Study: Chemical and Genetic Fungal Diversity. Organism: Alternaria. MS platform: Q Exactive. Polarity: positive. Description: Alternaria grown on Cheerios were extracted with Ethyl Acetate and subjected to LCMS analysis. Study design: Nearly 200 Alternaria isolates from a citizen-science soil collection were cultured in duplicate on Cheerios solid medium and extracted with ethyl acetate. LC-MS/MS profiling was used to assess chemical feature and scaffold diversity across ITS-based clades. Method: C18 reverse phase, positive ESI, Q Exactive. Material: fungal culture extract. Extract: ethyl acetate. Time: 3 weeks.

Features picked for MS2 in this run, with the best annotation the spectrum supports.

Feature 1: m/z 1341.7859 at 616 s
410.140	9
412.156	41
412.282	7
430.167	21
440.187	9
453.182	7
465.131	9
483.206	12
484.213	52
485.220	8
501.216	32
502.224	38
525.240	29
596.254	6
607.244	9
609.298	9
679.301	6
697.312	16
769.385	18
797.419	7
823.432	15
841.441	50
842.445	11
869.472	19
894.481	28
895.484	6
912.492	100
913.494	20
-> No annotation.

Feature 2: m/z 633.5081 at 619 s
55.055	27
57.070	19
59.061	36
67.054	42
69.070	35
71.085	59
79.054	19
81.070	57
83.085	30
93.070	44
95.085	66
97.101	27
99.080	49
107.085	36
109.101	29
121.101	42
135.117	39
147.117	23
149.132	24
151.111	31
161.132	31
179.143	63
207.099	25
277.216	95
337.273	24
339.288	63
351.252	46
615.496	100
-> Fragments: 615.496 C39H67O5+, 277.216 C18H29O2+, 95.085 C7H11+. Composition C39H69O6+; not identified further. Likely class: Glycerolipids.

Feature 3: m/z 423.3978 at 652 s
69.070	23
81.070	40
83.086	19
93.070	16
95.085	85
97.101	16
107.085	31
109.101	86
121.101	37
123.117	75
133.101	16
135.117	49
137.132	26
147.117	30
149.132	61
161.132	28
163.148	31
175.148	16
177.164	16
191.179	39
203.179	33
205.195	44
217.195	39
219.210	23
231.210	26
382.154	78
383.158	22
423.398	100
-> Assigned ions: 205.195 C15H25+, 149.132 C11H17+, 135.117 C10H15+, 123.117 C9H15+, 109.101 C8H13+, 95.085 C7H11+. Composition C31H51+; not identified further.

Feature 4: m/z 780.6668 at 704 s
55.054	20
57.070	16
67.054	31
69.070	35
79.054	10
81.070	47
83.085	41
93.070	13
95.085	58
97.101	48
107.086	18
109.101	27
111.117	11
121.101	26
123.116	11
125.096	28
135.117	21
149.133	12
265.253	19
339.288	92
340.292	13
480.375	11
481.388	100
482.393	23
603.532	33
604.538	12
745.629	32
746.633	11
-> Assigned ions: 481.388 C29H53O5+, 339.288 C21H39O3+, 95.085 C7H11+. Likely formula C47H86O7 ([M+NH4]+, ion C47H90NO7+). Likely class: Glycerolipids.

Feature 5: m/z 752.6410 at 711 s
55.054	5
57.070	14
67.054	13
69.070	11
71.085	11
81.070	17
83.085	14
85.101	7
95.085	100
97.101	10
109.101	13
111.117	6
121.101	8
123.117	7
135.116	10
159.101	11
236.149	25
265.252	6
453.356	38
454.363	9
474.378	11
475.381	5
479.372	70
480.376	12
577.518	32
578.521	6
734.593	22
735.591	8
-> Assigned ions: 479.372 C29H51O5+, 95.085 C7H11+. Lipid: DGTS 35:1 (C45H85NO7, [M+H]+).
